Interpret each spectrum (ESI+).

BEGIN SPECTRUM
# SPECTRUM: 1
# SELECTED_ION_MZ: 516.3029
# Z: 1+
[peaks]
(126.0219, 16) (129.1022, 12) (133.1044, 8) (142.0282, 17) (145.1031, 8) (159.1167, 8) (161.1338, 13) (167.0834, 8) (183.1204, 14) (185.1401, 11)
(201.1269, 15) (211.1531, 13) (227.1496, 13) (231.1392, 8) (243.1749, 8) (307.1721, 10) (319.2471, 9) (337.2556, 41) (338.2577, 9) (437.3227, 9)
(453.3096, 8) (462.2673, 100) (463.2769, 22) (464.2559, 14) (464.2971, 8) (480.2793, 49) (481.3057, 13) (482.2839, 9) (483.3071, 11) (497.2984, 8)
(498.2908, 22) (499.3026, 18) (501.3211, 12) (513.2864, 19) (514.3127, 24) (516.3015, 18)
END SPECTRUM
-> Ion formula C26H46NO7S+; adduct and structure open. Likely class: Steroids and steroid derivatives. RT 4.6 min.
Peak formulas, by exact mass: 126.0219 = C2H8NO3S+; 133.1044 = C7H17S+; 159.1167 = C12H15+; 161.1338 = C12H17+; 183.1204 = C11H19S+; 211.1531 = C13H23S+; 231.1392 = C15H19O2+; 243.1749 = C17H23O+; 307.1721 = C18H27O2S+; 319.2471 = C21H35S+; 462.2673 = C26H40NO4S+ (3 H2O lost); 463.2769 = C26H41NO4S+•; 480.2793 = C26H42NO5S+ (2 H2O lost); 481.3057 = C26H43NO7+•; 498.2908 = C26H44NO6S+ (H2O lost); 516.3015 = precursor

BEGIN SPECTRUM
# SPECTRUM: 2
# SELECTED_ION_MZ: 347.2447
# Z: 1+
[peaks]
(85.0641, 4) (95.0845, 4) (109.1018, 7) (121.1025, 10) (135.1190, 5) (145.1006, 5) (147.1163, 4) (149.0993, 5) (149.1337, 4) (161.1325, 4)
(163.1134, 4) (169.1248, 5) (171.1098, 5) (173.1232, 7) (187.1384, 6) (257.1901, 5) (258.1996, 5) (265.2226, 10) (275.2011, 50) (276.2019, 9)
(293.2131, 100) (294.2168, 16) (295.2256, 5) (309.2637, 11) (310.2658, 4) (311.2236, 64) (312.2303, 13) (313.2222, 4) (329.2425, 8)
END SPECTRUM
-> Likely formula C18H34O6 ([M+H]+, ion C18H35O6+). Likely class: Fatty Acyls. RT 4.7 min.
Peak formulas, by exact mass: 85.0641 = C5H9O+; 109.1018 = C8H13+; 121.1025 = C9H13+; 149.1337 = C11H17+; 161.1325 = C12H17+; 257.1901 = C18H25O+ (H10O5 lost); 275.2011 = C18H27O2+ (H8O4 lost); 293.2131 = C18H29O3+ (3 H2O lost); 311.2236 = C18H31O4+ (2 H2O lost)
Candidates for C18H34O6 [M+H]+, with the chance of each: Phloionic acid, O=C(O)CCCCCCCC(O)C(O)CCCCCCCC(=O)O, p=46%; 13-(2,3-dihydroxycyclopentyl)-6,7-dihydroxytridecanoic acid, O=C(O)CCCCC(O)C(O)CCCCCCC1CCC(O)C1O, p=3%; something else, p=51%

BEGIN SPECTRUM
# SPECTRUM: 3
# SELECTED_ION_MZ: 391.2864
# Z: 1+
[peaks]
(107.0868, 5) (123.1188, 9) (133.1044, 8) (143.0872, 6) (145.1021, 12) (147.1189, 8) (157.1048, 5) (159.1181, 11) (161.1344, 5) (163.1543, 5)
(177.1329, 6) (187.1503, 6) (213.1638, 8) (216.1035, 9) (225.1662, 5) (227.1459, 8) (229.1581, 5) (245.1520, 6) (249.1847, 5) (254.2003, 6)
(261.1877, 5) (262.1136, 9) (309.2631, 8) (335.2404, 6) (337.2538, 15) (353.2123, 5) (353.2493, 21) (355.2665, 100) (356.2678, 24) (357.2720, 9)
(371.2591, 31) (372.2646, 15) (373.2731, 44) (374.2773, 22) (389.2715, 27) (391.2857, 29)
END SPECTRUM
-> Ion formula C24H39O4+; adduct and structure open. Likely class: Steroids and steroid derivatives. RT 4.8 min.
Peak formulas, by exact mass: 107.0868 = C8H11+; 145.1021 = C11H13+; 159.1181 = C12H15+; 213.1638 = C16H21+; 249.1847 = C16H25O2+; 337.2538 = C24H33O+ (3 H2O lost); 355.2665 = C24H35O2+ (2 H2O lost); 373.2731 = C24H37O3+ (H2O lost); 391.2857 = precursor

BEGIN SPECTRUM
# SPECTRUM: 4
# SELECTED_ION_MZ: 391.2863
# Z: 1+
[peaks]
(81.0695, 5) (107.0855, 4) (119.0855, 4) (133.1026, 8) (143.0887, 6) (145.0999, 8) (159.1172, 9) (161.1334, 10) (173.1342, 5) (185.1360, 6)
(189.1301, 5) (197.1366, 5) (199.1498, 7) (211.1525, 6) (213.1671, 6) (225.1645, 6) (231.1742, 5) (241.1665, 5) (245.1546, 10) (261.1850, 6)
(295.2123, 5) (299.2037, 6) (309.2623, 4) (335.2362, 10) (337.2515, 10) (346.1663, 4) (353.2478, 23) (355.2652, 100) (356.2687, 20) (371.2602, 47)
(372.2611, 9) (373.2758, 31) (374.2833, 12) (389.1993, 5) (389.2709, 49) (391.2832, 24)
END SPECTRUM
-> Ion formula C24H39O4+; adduct and structure open. Likely class: Steroids and steroid derivatives. RT 4.8 min.
Peak formulas, by exact mass: 81.0695 = C6H9+; 107.0855 = C8H11+; 119.0855 = C9H11+; 133.1026 = C10H13+; 159.1172 = C12H15+; 161.1334 = C12H17+; 199.1498 = C15H19+; 231.1742 = C16H23O+; 245.1546 = C16H21O2+; 261.1850 = C17H25O2+; 355.2652 = C24H35O2+ (2 H2O lost); 373.2758 = C24H37O3+ (H2O lost); 374.2833 = C24H38O3+•; 391.2832 = precursor

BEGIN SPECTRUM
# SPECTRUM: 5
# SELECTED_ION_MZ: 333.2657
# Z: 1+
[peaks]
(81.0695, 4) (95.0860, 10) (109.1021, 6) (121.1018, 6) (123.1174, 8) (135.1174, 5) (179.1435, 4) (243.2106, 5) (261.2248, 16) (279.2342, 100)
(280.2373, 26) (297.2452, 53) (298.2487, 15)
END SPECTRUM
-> Likely formula C18H36O5 ([M+H]+, ion C18H37O5+). Likely class: Fatty Acyls. RT 4.8 min.
Peak formulas, by exact mass: 81.0695 = C6H9+; 95.0860 = C7H11+; 109.1021 = C8H13+; 121.1018 = C9H13+; 123.1174 = C9H15+; 135.1174 = C10H15+; 179.1435 = C12H19O+; 243.2106 = C18H27+ (H10O5 lost); 279.2342 = C18H31O2+ (3 H2O lost); 297.2452 = C18H33O3+ (2 H2O lost)

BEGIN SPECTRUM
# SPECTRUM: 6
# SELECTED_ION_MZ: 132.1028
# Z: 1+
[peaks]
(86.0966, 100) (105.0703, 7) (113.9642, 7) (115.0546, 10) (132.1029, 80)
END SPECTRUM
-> Likely formula C6H13NO2 ([M+H]+, ion C6H14NO2+). Likely class: Carboxylic acids and derivatives. RT 5.0 min.
Peak formulas, by exact mass: 86.0966 = C5H12N+ (CH2O2 lost); 132.1029 = precursor
Candidates for C6H13NO2 [M+H]+, with the chance of each: Leucine, CC(C)CC(N)C(=O)O, p=12%; Isoleucine, CCC(C)C(N)C(=O)O, p=4%; something else, p=84%

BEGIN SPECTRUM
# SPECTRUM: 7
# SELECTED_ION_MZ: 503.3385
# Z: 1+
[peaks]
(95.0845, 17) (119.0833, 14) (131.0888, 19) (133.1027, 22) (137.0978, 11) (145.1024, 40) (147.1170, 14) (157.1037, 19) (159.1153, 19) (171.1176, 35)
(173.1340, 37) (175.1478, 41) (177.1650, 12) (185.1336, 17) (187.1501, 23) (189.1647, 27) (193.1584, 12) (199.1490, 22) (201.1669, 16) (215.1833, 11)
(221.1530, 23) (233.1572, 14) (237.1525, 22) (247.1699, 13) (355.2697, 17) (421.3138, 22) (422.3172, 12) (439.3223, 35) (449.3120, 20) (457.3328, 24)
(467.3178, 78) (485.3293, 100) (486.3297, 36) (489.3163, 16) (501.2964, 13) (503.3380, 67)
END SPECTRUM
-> Ion formula C30H47O6+; adduct and structure open. RT 5.2 min.
Peak formulas, by exact mass: 145.1024 = C11H13+; 147.1170 = C11H15+; 171.1176 = C13H15+; 173.1340 = C13H17+; 175.1478 = C13H19+; 177.1650 = C13H21+; 185.1336 = C14H17+; 189.1647 = C14H21+; 193.1584 = C13H21O+; 199.1490 = C15H19+; 247.1699 = C16H23O2+; 421.3138 = C29H41O2+ (CH6O4 lost); 422.3172 = C29H42O2+•; 439.3223 = C29H43O3+ (CH2O2 + H2O lost); 457.3328 = C29H45O4+ (CH2O2 lost); 467.3178 = C30H43O4+ (2 H2O lost); 485.3293 = C30H45O5+ (H2O lost); 503.3380 = precursor

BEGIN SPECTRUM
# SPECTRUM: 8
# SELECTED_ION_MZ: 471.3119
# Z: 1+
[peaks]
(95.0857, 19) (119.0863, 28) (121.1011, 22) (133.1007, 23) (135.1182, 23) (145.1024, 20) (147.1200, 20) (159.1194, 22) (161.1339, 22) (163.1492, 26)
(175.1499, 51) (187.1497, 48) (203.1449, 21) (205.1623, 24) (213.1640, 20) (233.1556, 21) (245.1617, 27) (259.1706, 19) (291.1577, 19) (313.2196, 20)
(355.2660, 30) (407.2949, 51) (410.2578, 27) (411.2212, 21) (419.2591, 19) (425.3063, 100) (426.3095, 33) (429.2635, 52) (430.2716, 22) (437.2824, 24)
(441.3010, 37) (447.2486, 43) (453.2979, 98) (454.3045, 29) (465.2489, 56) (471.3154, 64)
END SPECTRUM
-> Ion formula C29H43O5+; adduct and structure open. RT 5.2 min.
Peak formulas, by exact mass: 95.0857 = C7H11+; 119.0863 = C9H11+; 121.1011 = C9H13+; 133.1007 = C10H13+; 135.1182 = C10H15+; 145.1024 = C11H13+; 161.1339 = C12H17+; 163.1492 = C12H19+; 187.1497 = C14H19+; 203.1449 = C14H19O+; 213.1640 = C16H21+; 233.1556 = C15H21O2+; 259.1706 = C17H23O2+; 355.2660 = C24H35O2+; 407.2949 = C28H39O2+ (CH2O2 + H2O lost); 419.2591 = C28H35O3+ (CH8O2 lost); 425.3063 = C28H41O3+ (CH2O2 lost); 429.2635 = C26H37O5+ (C3H6 lost); 430.2716 = C26H38O5+•; 441.3010 = C28H41O4+ (CH2O lost); 471.3154 = precursor

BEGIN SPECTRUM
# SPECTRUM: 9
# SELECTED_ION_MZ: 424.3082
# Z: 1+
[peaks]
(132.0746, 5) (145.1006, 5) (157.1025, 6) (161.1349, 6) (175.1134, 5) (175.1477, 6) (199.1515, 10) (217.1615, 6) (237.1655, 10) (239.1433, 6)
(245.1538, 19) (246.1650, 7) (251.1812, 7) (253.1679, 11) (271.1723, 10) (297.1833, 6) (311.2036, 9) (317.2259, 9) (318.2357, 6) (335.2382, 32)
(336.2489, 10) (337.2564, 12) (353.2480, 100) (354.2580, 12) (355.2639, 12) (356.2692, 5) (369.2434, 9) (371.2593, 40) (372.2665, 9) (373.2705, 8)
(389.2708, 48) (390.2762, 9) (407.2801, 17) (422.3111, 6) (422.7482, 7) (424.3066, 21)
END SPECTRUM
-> Ion formula C24H42NO5+; adduct and structure open. Likely class: Steroids and steroid derivatives. RT 5.2 min.
Peak formulas, by exact mass: 157.1025 = C12H13+; 175.1134 = C12H15O+; 253.1679 = C14H23NO3+•; 335.2382 = C24H31O+ (H11NO4 lost); 353.2480 = C24H33O2+ (H9NO3 lost); 354.2580 = C24H34O2+•; 371.2593 = C24H35O3+ (2 H2O + NH3 lost); 389.2708 = C24H37O4+ (H2O + NH3 lost); 407.2801 = C24H39O5+ (NH3 lost); 424.3066 = precursor
Candidates for C24H38O5 [M+NH4]+, with the chance of each: 7-Ketodeoxycholic acid, CC(CCC(=O)O)C1CCC2C3C(=O)CC4CC(O)CCC4(C)C3CC(O)C12C, p=26%; 3-alpha-7-beta-12-keto, CC(CCC(=O)O)C1CCC2C3C(O)CC4CC(O)CCC4(C)C3CC(=O)C12C, p=17%; 3beta,7alpha,12alpha-Trihydroxychol-5-en-24-oic Acid, CC(CCC(=O)O)C1CCC2C3C(O)C=C4CC(O)CCC4(C)C3CC(O)C12C, p=8%; something else, p=49%

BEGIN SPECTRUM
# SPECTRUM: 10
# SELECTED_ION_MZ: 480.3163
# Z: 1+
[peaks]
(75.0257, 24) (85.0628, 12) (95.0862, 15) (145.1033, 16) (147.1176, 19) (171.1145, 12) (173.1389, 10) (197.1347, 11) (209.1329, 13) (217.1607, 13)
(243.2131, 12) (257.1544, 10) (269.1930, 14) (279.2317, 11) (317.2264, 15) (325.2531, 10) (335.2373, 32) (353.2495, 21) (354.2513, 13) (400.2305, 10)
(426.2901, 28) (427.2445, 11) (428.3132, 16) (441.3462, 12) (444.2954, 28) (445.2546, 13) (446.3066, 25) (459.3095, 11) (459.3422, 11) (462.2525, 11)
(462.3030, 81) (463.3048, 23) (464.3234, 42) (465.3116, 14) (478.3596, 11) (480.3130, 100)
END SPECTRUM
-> Ion formula C27H46NO4S+; adduct and structure open. RT 5.5 min.
Peak formulas, by exact mass: 75.0257 = C3H7S+; 95.0862 = C7H11+; 147.1176 = C11H15+; 209.1329 = C16H17+; 217.1607 = C15H21O+; 243.2131 = C18H27+; 257.1544 = C17H21O2+; 269.1930 = C16H29OS+; 279.2317 = C18H31O2+; 317.2264 = C24H29+; 325.2531 = C23H33O+; 335.2373 = C24H31O+; 353.2495 = C24H33O2+; 400.2305 = C24H34NO2S+ (C3H12O2 lost); 444.2954 = C27H42NO2S+ (2 H2O lost); 462.3030 = C27H44NO3S+ (H2O lost); 480.3130 = precursor

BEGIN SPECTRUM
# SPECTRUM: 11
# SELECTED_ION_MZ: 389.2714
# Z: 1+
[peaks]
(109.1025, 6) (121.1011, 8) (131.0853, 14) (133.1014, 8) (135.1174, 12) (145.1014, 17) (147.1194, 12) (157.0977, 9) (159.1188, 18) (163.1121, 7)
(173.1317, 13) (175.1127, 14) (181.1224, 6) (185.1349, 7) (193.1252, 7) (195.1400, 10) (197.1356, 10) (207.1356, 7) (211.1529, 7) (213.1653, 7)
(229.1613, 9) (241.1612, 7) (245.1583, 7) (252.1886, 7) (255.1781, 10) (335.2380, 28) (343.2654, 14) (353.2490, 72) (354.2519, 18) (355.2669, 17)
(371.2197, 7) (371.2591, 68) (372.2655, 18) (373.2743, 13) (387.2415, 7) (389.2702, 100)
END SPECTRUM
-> Ion formula C24H37O4+; adduct and structure open. Likely class: Steroids and steroid derivatives. RT 5.6 min.
Peak formulas, by exact mass: 109.1025 = C8H13+; 121.1011 = C9H13+; 131.0853 = C10H11+; 133.1014 = C10H13+; 135.1174 = C10H15+; 145.1014 = C11H13+; 163.1121 = C11H15O+; 175.1127 = C12H15O+; 181.1224 = C11H17O2+; 213.1653 = C16H21+; 335.2380 = C24H31O+ (3 H2O lost); 343.2654 = C23H35O2+ (CH2O2 lost); 353.2490 = C24H33O2+ (2 H2O lost); 371.2591 = C24H35O3+ (H2O lost); 372.2655 = C24H36O3+•; 389.2702 = precursor

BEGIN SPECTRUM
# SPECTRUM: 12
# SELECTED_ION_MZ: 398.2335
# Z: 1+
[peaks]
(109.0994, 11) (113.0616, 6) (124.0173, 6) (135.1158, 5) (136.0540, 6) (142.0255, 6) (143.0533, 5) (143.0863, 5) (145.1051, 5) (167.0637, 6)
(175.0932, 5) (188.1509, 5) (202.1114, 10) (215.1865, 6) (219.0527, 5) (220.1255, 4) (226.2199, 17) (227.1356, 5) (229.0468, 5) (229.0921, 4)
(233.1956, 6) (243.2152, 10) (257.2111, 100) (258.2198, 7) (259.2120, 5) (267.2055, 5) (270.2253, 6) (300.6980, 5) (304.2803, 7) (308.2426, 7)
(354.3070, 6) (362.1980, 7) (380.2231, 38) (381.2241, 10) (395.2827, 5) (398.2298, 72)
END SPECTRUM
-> Level 3: LPE 12:0 | C17H36NO7P | [M+H]+. Branching and the place of the chain on the backbone are not determined. RT 5.8 min.
Peak formulas, by exact mass: 124.0173 = C2H7NO3P+; 143.0863 = C11H11+; 229.0468 = C6H14O7P+; 257.2111 = C15H29O3+; 380.2231 = C17H35NO6P+ (H2O lost); 398.2298 = precursor

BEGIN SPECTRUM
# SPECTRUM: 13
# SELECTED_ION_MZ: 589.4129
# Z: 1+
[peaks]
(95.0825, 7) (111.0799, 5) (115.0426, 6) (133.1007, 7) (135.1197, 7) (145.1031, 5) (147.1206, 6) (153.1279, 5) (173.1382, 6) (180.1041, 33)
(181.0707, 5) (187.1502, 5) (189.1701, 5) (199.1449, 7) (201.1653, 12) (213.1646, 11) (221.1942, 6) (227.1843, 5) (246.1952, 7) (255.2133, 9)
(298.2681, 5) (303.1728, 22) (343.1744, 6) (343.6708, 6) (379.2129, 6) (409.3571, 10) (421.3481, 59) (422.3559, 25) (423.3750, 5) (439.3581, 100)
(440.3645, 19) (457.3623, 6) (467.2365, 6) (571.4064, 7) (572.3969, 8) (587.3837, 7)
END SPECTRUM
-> Ion formula C35H57O7+; adduct and structure open. RT 6.0 min.
Peak formulas, by exact mass: 111.0799 = C7H11O+; 133.1007 = C10H13+; 153.1279 = C10H17O+; 181.0707 = C6H13O6+; 201.1653 = C15H21+; 213.1646 = C16H21+; 379.2129 = C21H31O6+; 421.3481 = C30H45O+; 422.3559 = C30H46O+•; 439.3581 = C30H47O2+; 440.3645 = C30H48O2+•

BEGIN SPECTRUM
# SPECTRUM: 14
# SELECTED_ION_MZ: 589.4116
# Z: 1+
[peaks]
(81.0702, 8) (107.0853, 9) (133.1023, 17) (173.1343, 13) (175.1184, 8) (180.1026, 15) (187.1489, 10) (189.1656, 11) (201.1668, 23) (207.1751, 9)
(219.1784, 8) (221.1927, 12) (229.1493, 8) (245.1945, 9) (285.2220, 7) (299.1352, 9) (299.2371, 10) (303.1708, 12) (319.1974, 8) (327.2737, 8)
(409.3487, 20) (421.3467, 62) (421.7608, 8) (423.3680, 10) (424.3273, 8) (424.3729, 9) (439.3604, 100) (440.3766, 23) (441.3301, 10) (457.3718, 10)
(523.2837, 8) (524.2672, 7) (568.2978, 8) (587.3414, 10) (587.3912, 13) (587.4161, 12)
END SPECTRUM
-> Ion formula C35H57O7+; adduct and structure open. RT 6.0 min.
Peak formulas, by exact mass: 81.0702 = C6H9+; 107.0853 = C8H11+; 133.1023 = C10H13+; 187.1489 = C14H19+; 207.1751 = C14H23O+; 285.2220 = C20H29O+; 299.2371 = C21H31O+; 409.3487 = C29H45O+; 421.3467 = C30H45O+; 439.3604 = C30H47O2+; 457.3718 = C30H49O3+

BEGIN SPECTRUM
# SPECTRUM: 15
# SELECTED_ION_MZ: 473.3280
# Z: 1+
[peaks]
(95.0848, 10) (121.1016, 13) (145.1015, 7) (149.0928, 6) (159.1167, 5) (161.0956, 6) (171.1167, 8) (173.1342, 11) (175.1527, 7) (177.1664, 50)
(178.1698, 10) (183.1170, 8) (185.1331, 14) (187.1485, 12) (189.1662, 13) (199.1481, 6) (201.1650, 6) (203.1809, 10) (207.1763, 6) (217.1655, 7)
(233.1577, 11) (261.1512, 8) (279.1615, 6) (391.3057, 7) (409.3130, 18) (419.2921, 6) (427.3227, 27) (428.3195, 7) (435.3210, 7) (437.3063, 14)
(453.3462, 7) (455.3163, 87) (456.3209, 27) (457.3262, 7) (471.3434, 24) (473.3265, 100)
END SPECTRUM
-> Ion formula C29H45O5+; adduct and structure open. RT 6.1 min.
Peak formulas, by exact mass: 121.1016 = C9H13+; 145.1015 = C11H13+; 159.1167 = C12H15+; 171.1167 = C13H15+; 183.1170 = C14H15+; 185.1331 = C14H17+; 187.1485 = C14H19+; 199.1481 = C15H19+; 201.1650 = C15H21+; 203.1809 = C15H23+; 207.1763 = C14H23O+; 279.1615 = C16H23O4+; 409.3130 = C28H41O2+ (CH2O2 + H2O lost); 427.3227 = C28H43O3+ (CH2O2 lost); 437.3063 = C29H41O3+ (2 H2O lost); 455.3163 = C29H43O4+ (H2O lost); 473.3265 = precursor

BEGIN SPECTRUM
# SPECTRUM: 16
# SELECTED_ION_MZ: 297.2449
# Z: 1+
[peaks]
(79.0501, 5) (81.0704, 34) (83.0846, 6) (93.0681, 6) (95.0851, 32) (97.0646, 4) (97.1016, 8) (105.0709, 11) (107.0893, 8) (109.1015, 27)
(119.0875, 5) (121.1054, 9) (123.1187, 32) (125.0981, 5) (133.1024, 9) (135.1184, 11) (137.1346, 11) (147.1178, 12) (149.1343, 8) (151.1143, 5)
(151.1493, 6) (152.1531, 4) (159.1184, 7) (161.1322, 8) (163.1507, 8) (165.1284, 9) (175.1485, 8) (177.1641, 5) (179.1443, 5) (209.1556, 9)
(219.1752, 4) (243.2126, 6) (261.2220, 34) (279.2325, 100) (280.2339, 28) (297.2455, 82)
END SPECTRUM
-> Ion formula C18H33O3+; adduct and structure open. May be an in-source fragment. RT 6.1 min.
Peak formulas, by exact mass: 81.0704 = C6H9+; 95.0851 = C7H11+; 97.0646 = C6H9O+; 97.1016 = C7H13+; 105.0709 = C8H9+; 109.1015 = C8H13+; 133.1024 = C10H13+; 147.1178 = C11H15+; 151.1493 = C11H19+; 159.1184 = C12H15+; 161.1322 = C12H17+; 165.1284 = C11H17O+; 177.1641 = C13H21+; 179.1443 = C12H19O+; 209.1556 = C13H21O2+ (C5H12O lost); 219.1752 = C15H23O+ (C3H10O2 lost); 243.2126 = C18H27+ (3 H2O lost); 261.2220 = C18H29O+ (2 H2O lost); 279.2325 = C18H31O2+ (H2O lost); 297.2455 = precursor

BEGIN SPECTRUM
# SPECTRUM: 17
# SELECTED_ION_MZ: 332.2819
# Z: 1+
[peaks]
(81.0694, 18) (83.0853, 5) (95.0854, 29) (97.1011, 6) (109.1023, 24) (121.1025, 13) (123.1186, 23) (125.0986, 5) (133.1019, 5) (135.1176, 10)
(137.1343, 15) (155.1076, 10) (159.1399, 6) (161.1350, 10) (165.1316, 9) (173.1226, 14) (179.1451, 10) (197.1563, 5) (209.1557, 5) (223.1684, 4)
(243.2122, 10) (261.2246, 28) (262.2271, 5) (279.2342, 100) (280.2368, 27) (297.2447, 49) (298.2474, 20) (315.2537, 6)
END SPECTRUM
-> Likely formula C18H34O4 ([M+NH4]+, ion C18H38NO4+). RT 6.1 min.
Peak formulas, by exact mass: 81.0694 = C6H9+; 83.0853 = C6H11+; 95.0854 = C7H11+; 97.1011 = C7H13+; 109.1023 = C8H13+; 121.1025 = C9H13+; 133.1019 = C10H13+; 135.1176 = C10H15+; 155.1076 = C9H15O2+; 243.2122 = C18H27+ (H11NO4 lost); 279.2342 = C18H31O2+ (2 H2O + NH3 lost); 297.2447 = C18H33O3+ (H2O + NH3 lost); 315.2537 = C18H35O4+ (NH3 lost)

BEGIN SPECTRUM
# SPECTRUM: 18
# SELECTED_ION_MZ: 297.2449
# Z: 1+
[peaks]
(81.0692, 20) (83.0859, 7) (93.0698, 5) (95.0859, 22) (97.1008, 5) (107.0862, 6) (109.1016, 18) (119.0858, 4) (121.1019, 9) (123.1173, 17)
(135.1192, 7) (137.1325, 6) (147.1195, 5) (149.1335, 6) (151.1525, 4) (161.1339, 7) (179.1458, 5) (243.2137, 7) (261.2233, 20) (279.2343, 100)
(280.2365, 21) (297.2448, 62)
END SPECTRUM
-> Ion formula C18H33O3+; adduct and structure open. May be an in-source fragment. RT 6.1 min.
Peak formulas, by exact mass: 81.0692 = C6H9+; 83.0859 = C6H11+; 93.0698 = C7H9+; 95.0859 = C7H11+; 97.1008 = C7H13+; 107.0862 = C8H11+; 109.1016 = C8H13+; 119.0858 = C9H11+; 121.1019 = C9H13+; 123.1173 = C9H15+; 137.1325 = C10H17+; 149.1335 = C11H17+; 161.1339 = C12H17+; 261.2233 = C18H29O+ (2 H2O lost); 279.2343 = C18H31O2+ (H2O lost); 297.2448 = precursor

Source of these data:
Species: Mus musculus
Instrument: maXis
Study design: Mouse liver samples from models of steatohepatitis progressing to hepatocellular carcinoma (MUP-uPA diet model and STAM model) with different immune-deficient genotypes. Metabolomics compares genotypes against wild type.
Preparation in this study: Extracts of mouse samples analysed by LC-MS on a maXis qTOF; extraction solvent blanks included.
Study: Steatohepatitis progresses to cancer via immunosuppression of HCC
